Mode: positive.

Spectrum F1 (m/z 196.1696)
main peaks (above 15% of base peak): 196.1696 [C12H22NO+ (precursor)] 55.0546 [C4H7+]
other peaks (below 15%): 67.0543 [C5H7+] 81.0699 [C6H9+] 95.0855 [C7H11+] 69.0699 [C5H9+] 84.0443 [C4H6NO+] 79.0541 [C6H7+] 55.0182 [C3H3O+] 93.0699 [C7H9+] 53.0026 [C3HO+] 57.0701 [C4H9+] 70.0652 [C4H8N+] 53.0388 [C4H5+] 56.9650 91.0543 [C7H7+] 83.0852 [C6H11+] 50.0156
Call: Ion C12H22NO+, likely [M+H]+ of C12H21NO; structure open. Elutes at 49 s.
Possible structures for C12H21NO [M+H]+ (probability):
- 17% 5-[(E)-oct-1-enyl]pyrrolidin-2-one, CCCCCCC=CC1CCC(=O)N1
- 83% something else

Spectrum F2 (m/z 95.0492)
main peaks (above 15% of base peak): 95.0492 [C6H7O+ (precursor)] 51.0234 [C4H3+] 53.0390 [C4H5+] 50.0156 [C4H2+•]
other peaks (below 15%): 67.0543 [C5H7+] 53.0026 [C3HO+] 77.0385 [C6H5+] 55.0547 55.0183 [C3H3O+] 65.0387 52.0266 62.9123
Call: The ion is C6H7O+. Class: Phenols. Elutes at 58 s.

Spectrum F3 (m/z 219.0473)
main peaks (above 15% of base peak): 95.0491 [C6H7O+] 51.0234 [C4H3+] 50.0156 [C4H2+•] 53.0389 [C4H5+] 219.0470 [C12H11O2S+ (precursor)] 141.0003 [C6H5O2S+] 56.9651 194.9436
other peaks (below 15%): 105.0449 63.9425 96.0521 150.9551 78.0467 104.9778
Call: The ion is C12H11O2S+. Class: Benzene and substituted derivatives. Elutes at 61 s.

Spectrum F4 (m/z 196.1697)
main peaks (above 15% of base peak): 196.1698 [C12H22NO+ (precursor)] 55.0546 [C4H7+]
other peaks (below 15%): 67.0544 [C5H7+] 81.0700 [C6H9+] 95.0856 [C7H11+] 84.0445 [C4H6NO+] 69.0700 [C5H9+] 53.0026 [C3HO+] 55.0182 [C3H3O+] 79.0543 [C6H7+] 56.0498 [C3H6N+] 70.0653 [C4H8N+] 53.0389 [C4H5+] 93.0701 [C7H9+] 84.0809 [C5H10N+] 98.0601 [C5H8NO+] 86.0598 [C4H8NO+] 91.0544 [C7H7+]
Call: Ion C12H22NO+, likely [M+H]+ of C12H21NO; structure open. Elutes at 76 s.
Possible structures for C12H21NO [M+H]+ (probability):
- 16% 5-[(E)-oct-1-enyl]pyrrolidin-2-one, CCCCCCC=CC1CCC(=O)N1
- 84% something else

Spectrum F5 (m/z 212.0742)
main peaks (above 15% of base peak): 95.0491 [C6H7O+] 51.0233 [C4H3+] 141.0005 [C6H5O2S+] 53.0389 [C4H5+] 50.0156 [C4H2+•] 70.0654 [C4H8N+] 56.9651 212.0738 [C10H14NO2S+ (precursor)]
other peaks (below 15%): 105.0451 55.0546 [C4H7+] 56.0498 [C3H6N+] 52.0265 94.0558
Call: Ion formula probably C10H14NO2S+. Elutes at 93 s.
Possible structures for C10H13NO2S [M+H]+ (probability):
- 44% 1-(benzenesulfonyl)pyrrolidine, O=S(=O)(c1ccccc1)N1CCCC1
- 56% something else

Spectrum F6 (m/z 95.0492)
main peaks (above 15% of base peak): 95.0492 [C6H7O+ (precursor)] 51.0233 [C4H3+] 56.9651 53.0390 [C4H5+] 50.0155 [C4H2+•]
other peaks (below 15%): 53.0026 [C3HO+] 67.0543 [C5H7+] 55.0182 [C3H3O+] 77.0387 [C6H5+] 65.0388 [C5H5+] 55.0546 65.0024 [C4HO+] 52.0266 53.9978 62.9902 81.0333 68.0497 74.9754
Call: Ion C6H7O+, likely [M+H]+ of C6H6O; structure open. Class: Phenols. Elutes at 96 s.
Possible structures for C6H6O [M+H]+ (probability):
- 45% Phenol, Oc1ccccc1
- 55% something else

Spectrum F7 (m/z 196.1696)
main peaks (above 15% of base peak): 196.1697 [C12H22NO+ (precursor)] 55.0546 [C4H7+]
other peaks (below 15%): 81.0701 [C6H9+] 67.0545 [C5H7+] 95.0855 [C7H11+] 56.9651 69.0700 [C5H9+] 84.0444 [C4H6NO+] 55.0182 [C3H3O+] 169.0355 79.0542 [C6H7+] 70.0653 [C4H8N+] 84.0809 [C5H10N+] 56.0497 [C3H6N+] 53.0024 [C3HO+] 93.0701 [C7H9+] 91.0543 [C7H7+] 55.9350
Call: Ion C12H22NO+, likely [M+H]+ of C12H21NO; structure open. Elutes at 99 s.

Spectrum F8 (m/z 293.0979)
main peaks (above 15% of base peak): 160.0606 [C6H10NO4+ (*CCN(CC(=O)O)CC(=O)O)] 132.0657 [C5H10NO3+] 293.0981 [C10H17N2O8+ (precursor)] 86.0601 [C4H8NO+] 114.0550 [C5H8NO2+] 74.0601 [C3H8NO+] 56.0499 [C3H6N+] 88.0395 [C3H6NO2+]
other peaks (below 15%): 60.0447 [C2H6NO+] 102.0550 [C4H8NO2+] 161.0638 133.0684 247.0922 [C9H15N2O6+] 56.9650 253.7221 91.9224 163.2116 133.1143
Call: [M+H]+, C10H16N2O8, O=C(O)CN(CCN(CC(=O)O)CC(=O)O)CC(=O)O, EDTA [level 2]. Compound class: Organic acids and derivatives > Carboxylic acids and derivatives. Elutes at 114 s.

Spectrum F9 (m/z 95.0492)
main peaks (above 15% of base peak): 95.0492 [C6H7O+ (precursor)] 51.0234 [C4H3+] 53.0390 [C4H5+] 50.0156 [C4H2+•]
other peaks (below 15%): 67.0544 [C5H7+] 53.0026 [C3HO+] 56.9651 77.0386 [C6H5+] 79.0416 55.0546 52.0312 65.0387 [C5H5+] 65.0023 [C4HO+] 53.9394 52.0266 55.0182 68.0496 93.0699
Call: The ion is C6H7O+. Class: Phenols. Elutes at 122 s.

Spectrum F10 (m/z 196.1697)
main peaks (above 15% of base peak): 196.1698 [C12H22NO+ (precursor)] 55.0546 [C4H7+] 67.0543 [C5H7+]
other peaks (below 15%): 81.0700 [C6H9+] 69.0700 [C5H9+] 95.0855 [C7H11+] 84.0444 [C4H6NO+] 55.0182 [C3H3O+] 79.0543 [C6H7+] 56.9651 70.0653 [C4H8N+] 53.0025 [C3HO+] 83.0855 [C6H11+] 56.0498 [C3H6N+] 57.0702 [C4H9+] 93.0698 [C7H9+] 53.0388 [C4H5+] 51.0233 [C4H3+]
Call: Ion C12H22NO+, likely [M+H]+ of C12H21NO; structure open. Elutes at 122 s.
Possible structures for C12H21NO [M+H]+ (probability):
- 16% 5-[(E)-oct-1-enyl]pyrrolidin-2-one, CCCCCCC=CC1CCC(=O)N1
- 84% something else

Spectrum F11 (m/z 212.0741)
main peaks (above 15% of base peak): 95.0492 [C6H7O+] 51.0233 [C4H3+] 50.0156 [C4H2+•] 141.0008 [C6H5O2S+] 53.0390 [C4H5+] 70.0653 [C4H8N+] 212.0741 [C10H14NO2S+ (precursor)] 56.9651
other peaks (below 15%): 55.0545 [C4H7+] 105.0447 77.0385 [C6H5+] 56.0497 [C3H6N+] 207.8970 57.0703 [C4H9+] 127.1224 161.1600 55.0183 [C3H3O+] 107.9682
Call: Ion formula probably C10H14NO2S+. Elutes at 123 s.
Possible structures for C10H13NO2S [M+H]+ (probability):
- 44% 1-(benzenesulfonyl)pyrrolidine, O=S(=O)(c1ccccc1)N1CCCC1
- 56% something else

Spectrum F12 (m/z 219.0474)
main peaks (above 15% of base peak): 95.0492 [C6H7O+] 51.0234 [C4H3+] 53.0389 [C4H5+] 56.9650 219.0482 [C12H11O2S+ (precursor)] 141.0006 [C6H5O2S+] 50.0155 [C4H2+•] 105.0447
other peaks (below 15%): 63.9426 142.9963 63.9382
Call: The ion is C12H11O2S+. Class: Benzene and substituted derivatives. Elutes at 135 s.

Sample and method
Source: Homo sapiens
MS platform: Q Exactive
Study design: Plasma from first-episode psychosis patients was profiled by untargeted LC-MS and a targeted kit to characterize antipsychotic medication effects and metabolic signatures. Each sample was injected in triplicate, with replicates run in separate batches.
Clinical group: first episode psychosis
Material: plasma
Data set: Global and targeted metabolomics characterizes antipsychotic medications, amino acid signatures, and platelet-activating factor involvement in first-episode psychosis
